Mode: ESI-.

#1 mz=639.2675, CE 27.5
strong (>30%): 59.0138 [C2H3O2-] 147.0455 165.0560 [C9H9O3-] 207.0664 [C11H11O4-]
medium (5-30%): 119.0505 [C8H7O-] 148.0489 166.0595
weak (<5%): 72.9932 [C2HO3-] 208.0697
Interpretation: C35H38F3N2O6- fits the precursor and fragments; [M-H]- of C35H39F3N2O6. Structure not assigned.

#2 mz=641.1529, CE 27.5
strong (>30%): 61.9883 125.0247 [C6H5O3-] 285.0405 [C15H9O6-] 303.0511 [C15H11O7-]
medium (5-30%): 57.0345 [C3H5O-] 59.0138 [C2H3O2-] 83.0140 [C4H3O2-] 149.0246 [C8H5O3-] 151.0039 153.0195 [C7H5O4-] 163.0040 175.0402 [C10H7O3-] 176.0117 177.0195 [C9H5O4-] 178.9987 199.0404 [C12H7O3-] 217.0508 [C12H9O4-] 241.0504 [C14H9O4-] 275.0561 [C14H11O6-] 286.0439 304.0548 641.1520 [C31H29O15- (precursor)]
Interpretation: Composition C31H29O15-; not identified further.

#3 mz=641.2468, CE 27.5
strong (>30%): 59.0138 [C2H3O2-] 147.0454 [C9H7O2-] 165.0559 [C9H9O3-] 207.0663 [C11H11O4-] 581.2242 [C32H33F2NO7-•]
medium (5-30%): 71.0139 [C3H3O2-] 72.9932 [C2HO3-] 85.0297 [C4H5O2-] 88.9882 [C2HO4-] 89.0245 [C3H5O3-] 101.0245 [C4H5O3-] 113.0249 116.9288 136.0167 138.0329 151.0395 [C8H7O3-] 153.0559 [C8H9O3-] 166.0593 373.1284 404.1492 [C22H21F3NO3-] 419.1714 582.2261
Interpretation: The ion is best explained as C34H36F3N2O7-.

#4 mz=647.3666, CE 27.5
strong (>30%): 59.0138 [C2H3O2-] 71.0139 [C3H3O2-] 647.3665 [C32H55O13- (precursor)]
medium (5-30%): 61.9883 73.0295 [C3H5O2-] 85.0296 [C4H5O2-] 89.0246 [C3H5O3-] 101.0246 [C4H5O3-] 113.0247 [C5H5O3-] 119.0353 [C4H7O4-] 161.0458 [C6H9O5-] 485.3122 [C26H45O8-]
weak (<5%): 55.0188 [C3H3O-] 72.9932 [C2HO3-] 83.0140 [C4H3O2-] 87.0088 [C3H3O3-] 95.0141 [C5H3O2-] 99.0090 [C4H3O3-] 143.0356 [C6H7O4-] 165.0555 [C9H9O3-] 179.0565 [C6H11O6-] 486.3151
Interpretation: Composition C32H55O13-; not identified further. Likely class: Prenol lipids.

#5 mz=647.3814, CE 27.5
strong (>30%): 485.3272 [C30H45O5-] 647.3813 [C36H55O10- (precursor)]
medium (5-30%): 423.3270 [C29H43O2-] 486.3310 527.3380 [C32H47O6-]
weak (<5%): 59.0138 [C2H3O2-] 61.9884
Interpretation: Likely formula C36H56O10 ([M-H]-, ion C36H55O10-). Likely class: Prenol lipids.

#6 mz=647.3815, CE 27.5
strong (>30%): 485.3274 [C30H45O5-]
medium (5-30%): 101.0246 [C4H5O3-] 467.3175 [C30H43O4-] 486.3311
weak (<5%): 61.9883 161.0458 162.8393 468.3201
Interpretation: Likely formula C36H56O10 ([M-H]-, ion C36H55O10-). Likely class: Prenol lipids.

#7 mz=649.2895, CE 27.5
strong (>30%): 94.0300 [C5H4NO-] 120.0821 [C8H10N-] 292.1216 492.2139 [C27H30N3O6-] 617.2633 [C31H34FN8O5-] 649.2886 [C32H38FN8O6- (precursor)]
medium (5-30%): 61.9883 138.0563 [C7H8NO2-] 251.1189 [C16H15N2O-] 277.0983 [C17H13N2O2-] 291.1139 [C18H15N2O2-] 293.1291 335.1038 [C19H15N2O4-] 336.1112 416.1984 460.1880 461.1943 [C24H25N6O4-] 493.2170 589.2667 [C30H35N7O6-•] 599.2513 [C31H33N7O6-•] 618.2650 631.2790 [C32H36FN8O5-]
Interpretation: Level 4: C32H38FN8O6-.

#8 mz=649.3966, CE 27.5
strong (>30%): 59.0138 [C2H3O2-] 71.0139 [C3H3O2-] 89.0245 [C3H5O3-] 343.1550 [C20H23O5-] 649.3969 [C36H57O10- (precursor)]
medium (5-30%): 57.0345 [C3H5O-] 61.9883 85.0296 [C4H5O2-] 99.0453 [C5H7O2-] 101.0246 [C4H5O3-] 113.0247 [C5H5O3-] 119.0352 [C4H7O4-] 125.0247 [C6H5O3-] 136.0168 [C7H4O3-•] 151.0402 [C8H7O3-] 328.1320 [C19H20O5-•] 344.1591
weak (<5%): 72.9931 [C2HO3-] 83.0139 [C4H3O2-] 95.0140 [C5H3O2-] 165.0561 [C9H9O3-] 179.0560 [C6H11O6-]
Interpretation: Composition C36H57O10-; not identified further.

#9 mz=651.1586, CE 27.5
strong (>30%): 255.0299 271.0248 300.0277 [C15H8O7-•] 301.0347 651.1572 [C29H31O17- (precursor)]
medium (5-30%): 59.0139 [C2H3O2-] 61.9883 151.0041 178.9989 243.0298 [C13H7O5-] 272.0289
weak (<5%): 71.0139 85.0296 101.0244 107.0141 109.0295 163.0042 227.0354 256.0338 299.0195 302.0392 633.2193
Interpretation: Likely formula C29H32O17 ([M-H]-, ion C29H31O17-). Likely class: Flavonoids.

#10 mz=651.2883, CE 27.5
strong (>30%): 651.2883 [C29H47O16- (precursor)]
medium (5-30%): 59.0138 [C2H3O2-] 61.9883 71.0139 [C3H3O2-] 72.9931 [C2HO3-] 75.0088 [C2H3O3-] 85.0296 [C4H5O2-] 87.0088 [C3H3O3-] 89.0246 [C3H5O3-] 99.0089 [C4H3O3-] 101.0246 [C4H5O3-] 113.0247 [C5H5O3-] 239.1655 [C14H23O3-] 249.0615 [C9H13O8-] 401.2183 [C20H33O8-]
weak (<5%): 57.0345 [C3H5O-] 73.0295 [C3H5O2-] 83.0140 [C4H3O2-] 95.0140 [C5H3O2-] 181.1237 [C11H17O2-] 221.1547 [C14H21O2-] 402.2213
Interpretation: Composition C29H47O16-; not identified further.

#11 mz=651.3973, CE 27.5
strong (>30%): 59.0138 [C2H3O2-] 71.0139 [C3H3O2-] 651.3978 [C32H59O13- (precursor)]
medium (5-30%): 73.0295 [C3H5O2-] 85.0296 [C4H5O2-] 89.0246 [C3H5O3-] 101.0246 [C4H5O3-] 113.0247 [C5H5O3-] 119.0353 [C4H7O4-] 489.3435 [C26H49O8-]
weak (<5%): 55.0188 [C3H3O-] 57.0345 [C3H5O-] 58.0060 61.9883 72.9932 [C2HO3-] 83.0140 [C4H3O2-] 87.0089 [C3H3O3-] 95.0141 [C5H3O2-] 99.0091 [C4H3O3-] 111.0089 [C5H3O3-] 161.0461 [C6H9O5-] 179.0565 [C6H11O6-]
Interpretation: Composition C32H59O13-; not identified further.

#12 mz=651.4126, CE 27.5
strong (>30%): 471.3481 [C30H47O4-]
medium (5-30%): 71.0139 [C3H3O2-] 89.0246 [C3H5O3-] 179.0563 [C6H11O6-] 472.3514
weak (<5%): 59.0138 [C2H3O2-] 101.0247 [C4H5O3-]
Interpretation: Composition C36H59O10-; not identified further.

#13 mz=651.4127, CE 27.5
strong (>30%): 471.3480 [C30H47O4-]
medium (5-30%): 59.0138 [C2H3O2-] 71.0139 [C3H3O2-] 89.0246 [C3H5O3-] 101.0246 [C4H5O3-] 179.0563 [C6H11O6-] 472.3516
weak (<5%): 119.0352
Interpretation: Composition C36H59O10-; not identified further.

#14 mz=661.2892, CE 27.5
strong (>30%): 122.0614 [C7H8NO-] 285.1247 [C16H17N2O3-] 307.1090 [C18H15N2O3-] 538.2199 [C28H32N3O8-] 553.2455 597.2360 [C33H33N4O7-] 629.2634 [C34H37N4O8-] 661.2880 [C35H41N4O9- (precursor)]
medium (5-30%): 59.0138 [C2H3O2-] 61.9884 213.1037 [C13H13N2O-] 239.1191 [C15H15N2O-] 241.1347 [C15H17N2O-] 279.1135 [C17H15N2O2-] 292.0852 [C17H12N2O3-•] 308.1162 [C18H16N2O3-•] 350.0925 351.0990 [C19H15N2O5-] 398.1506 [C24H20N3O3-] 492.1772 [C26H26N3O7-] 506.1938 [C27H28N3O7-] 630.2660
Interpretation: Composition C35H41N4O9-; not identified further.

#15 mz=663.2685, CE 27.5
strong (>30%): 319.1301 [C16H19N2O5-] 587.2517 [C32H35N4O7-] 631.2422 [C33H35N4O9-] 663.2679 [C34H39N4O10- (precursor)]
medium (5-30%): 59.0138 [C2H3O2-] 122.0614 [C7H8NO-] 201.1034 [C12H13N2O-] 213.1034 [C13H13N2O-] 229.0984 [C13H13N2O2-] 229.1336 239.1192 [C15H15N2O-] 289.1194 [C15H17N2O4-] 301.1196 [C16H17N2O4-] 320.1334 386.1512 [C23H20N3O3-] 404.1627 [C23H22N3O4-] 545.2399 569.2416 588.2559 613.2303 [C33H33N4O8-] 632.2448 645.2577 [C34H37N4O9-]
Interpretation: Likely formula C34H40N4O10 ([M-H]-, ion C34H39N4O10-).

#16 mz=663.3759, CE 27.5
strong (>30%): 483.3118 [C30H43O5-]
medium (5-30%): 439.3220 [C29H43O3-] 484.3153
weak (<5%): 61.9884 440.3269
Interpretation: Likely formula C36H56O11 ([M-H]-, ion C36H55O11-).

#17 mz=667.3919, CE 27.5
strong (>30%): 59.0138 [C2H3O2-] 71.0139 [C3H3O2-] 667.3920 [C32H59O14- (precursor)]
medium (5-30%): 73.0296 [C3H5O2-] 85.0296 [C4H5O2-] 89.0245 [C3H5O3-] 101.0246 [C4H5O3-] 113.0246 [C5H5O3-] 119.0352 [C4H7O4-] 505.3379 [C26H49O9-]
weak (<5%): 55.0188 [C3H3O-] 57.0345 [C3H5O-] 58.0060 61.9883 72.9931 [C2HO3-] 83.0140 [C4H3O2-] 87.0088 [C3H3O3-] 95.0140 [C5H3O2-] 99.0089 [C4H3O3-] 145.0301 [C9H5O2-] 161.0457 [C6H9O5-] 179.0565 [C6H11O6-]
Interpretation: Composition C32H59O14-; not identified further.

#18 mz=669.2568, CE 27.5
strong (>30%): 145.0298 [C9H5O2-] 307.0823 [C15H15O7-] 669.2576 [C35H41O13- (precursor)]
medium (5-30%): 59.0138 [C2H3O2-] 61.9883 71.0139 [C3H3O2-] 85.0296 [C4H5O2-] 101.0246 [C4H5O3-] 117.0349 [C8H5O-] 119.0505 [C8H7O-] 121.0298 [C7H5O2-] 163.0404 [C9H7O3-] 165.0560 [C9H9O3-] 347.1497 [C19H23O6-] 361.1658 [C20H25O6-]
weak (<5%): 113.0246 122.0379 146.0332 147.0453 [C9H7O2-] 179.0715 [C10H11O3-] 308.0863 346.1417
Interpretation: Composition C35H41O13-; not identified further.

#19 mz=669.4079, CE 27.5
strong (>30%): 71.0139 [C3H3O2-] 669.4074 [C32H61O14- (precursor)]
medium (5-30%): 59.0138 [C2H3O2-] 61.9883 73.0295 [C3H5O2-] 83.0139 [C4H3O2-] 85.0296 [C4H5O2-] 89.0245 [C3H5O3-] 101.0246 [C4H5O3-] 113.0247 [C5H5O3-] 145.0297 [C9H5O2-] 507.3543 [C26H51O9-]
weak (<5%): 55.0188 [C3H3O-] 57.0345 [C3H5O-] 72.9931 [C2HO3-] 95.0139 [C5H3O2-] 99.0089 [C4H3O3-] 111.0089 [C5H3O3-] 117.0350 [C8H5O-] 119.0352 [C4H7O4-] 161.0457 [C6H9O5-] 307.0820 [C15H15O7-]
Interpretation: Composition C32H61O14-; not identified further.

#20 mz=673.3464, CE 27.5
strong (>30%): 71.0139 [C3H3O2-] 209.1184 [C12H17O3-] 211.1341 [C12H19O3-] 227.1290 [C12H19O4-]
medium (5-30%): 59.0138 [C2H3O2-] 61.9883 101.0246 [C4H5O3-] 109.0661 [C7H9O-] 163.1131 [C11H15O-] 171.1031 [C9H15O3-] 183.1392 [C11H19O2-] 199.1342 [C11H19O3-] 201.1134 [C10H17O4-] 207.1028 [C12H15O3-] 212.1373 225.1133 [C12H17O4-] 253.0927 [C9H17O8-] 401.2338 [C24H33O5-] 463.2189 [C21H35O11-] 637.3233 [C33H49O12-] 655.3334 [C33H51O13-] 673.3448 [C33H53O14- (precursor)]
Interpretation: Composition C33H53O14-; not identified further.

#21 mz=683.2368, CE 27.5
strong (>30%): 133.0297 [C8H5O2-] 161.0246 [C9H5O3-] 683.2364 [C35H39O14- (precursor)]
medium (5-30%): 61.9883 135.0454 [C8H7O2-] 179.0351 [C9H7O4-] 323.0772 [C15H15O8-] 329.1395 [C19H21O5-]
weak (<5%): 59.0138 71.0138 132.0218 134.0385 159.0452 160.0531 161.0601 162.0279 175.0402 175.0766 177.0560 [C10H9O3-] 221.0454 315.1234
Interpretation: Likely formula C35H40O14 ([M-H]-, ion C35H39O14-). Likely class: Lignan glycosides.

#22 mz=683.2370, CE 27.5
strong (>30%): 133.0298 [C8H5O2-] 161.0246 [C9H5O3-] 653.2248 [C34H37O13-]
medium (5-30%): 59.0139 [C2H3O2-] 61.9883 135.0455 [C8H7O2-] 160.0532 162.0281 179.0352 [C9H7O4-] 323.0775 [C15H15O8-] 329.1398 [C19H21O5-] 654.2282 683.2373 [C35H39O14- (precursor)]
weak (<5%): 71.0139 [C3H3O2-] 134.0386 159.0453 161.0604 175.0407 175.0765 [C11H11O2-] 177.0560 [C10H9O3-] 221.0455 665.2252 [C35H37O13-]
Interpretation: Composition C35H39O14-; not identified further. Likely class: Lignan glycosides.

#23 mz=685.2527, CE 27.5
strong (>30%): 133.0298 [C8H5O2-] 161.0247 [C9H5O3-] 685.2526 [C35H41O14- (precursor)]
medium (5-30%): 61.9883 135.0455 [C8H7O2-] 162.0281 165.0560 [C9H9O3-] 179.0352 [C9H7O4-] 323.0772 [C15H15O8-] 361.1656 [C20H25O6-]
weak (<5%): 59.0138 71.0138 121.0298 122.0378 132.0220 134.0384 147.0456 175.0400 177.0559 179.0707 221.0455 347.1503 [C19H23O6-]
Interpretation: Likely formula C35H42O14 ([M-H]-, ion C35H41O14-). Likely class: Lignan glycosides.
Possible structures for C35H42O14 [M-H]- (probability): COc1cc(CC(CO)C(CO)Cc2ccc(OC3OC(COC(=O)C=Cc4ccc(O)c(O)c4)C(O)C(O)C3O)c(OC)c2)ccc1O (in silico) 0.11; not listed 0.89

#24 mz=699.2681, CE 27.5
strong (>30%): 160.0168 175.0403 [C10H7O3-] 337.0930 [C16H17O8-] 361.1659 [C20H25O6-] 699.2669 [C36H43O14- (precursor)]
medium (5-30%): 59.0139 [C2H3O2-] 61.9883 71.0139 [C3H3O2-] 121.0297 [C7H5O2-] 122.0377 [C7H6O2-•] 132.0220 134.0376 [C8H6O2-•] 147.0455 [C9H7O2-] 149.0612 [C9H9O2-] 161.0242 [C9H5O3-] 165.0559 [C9H9O3-] 179.0715 [C10H11O3-] 193.0508 [C10H9O4-] 338.0963 346.1418 347.1496 [C19H23O6-] 519.2012
Interpretation: Composition C36H43O14-; not identified further. Likely class: Lignan glycosides.

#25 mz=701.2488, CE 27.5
strong (>30%): 59.0138 [C2H3O2-] 481.1520 555.1894 641.2263 [C34H37F2NO7S-•] 701.2488 [C36H40F3N2O7S- (precursor)]
medium (5-30%): 438.1335 [C25H19F3NO3-] 482.1543 495.1671 497.1838 [C22H32F3O7S-] 540.1632 556.1919 572.1562 [C29H28F2NO7S-] 573.1577 642.2289
weak (<5%): 61.9883 439.1363 496.1699 539.1586 541.1687 554.1799 567.1894 586.1694 [C34H27F3NO3S-]
Interpretation: Level 4: C36H40F3N2O7S-.

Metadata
Source given for the study: Ziziphus jujuba
MS platform: Q Exactive
Data set: Reference metabolome of Ziziphus jujuba, several tissues, redundant spectra removed
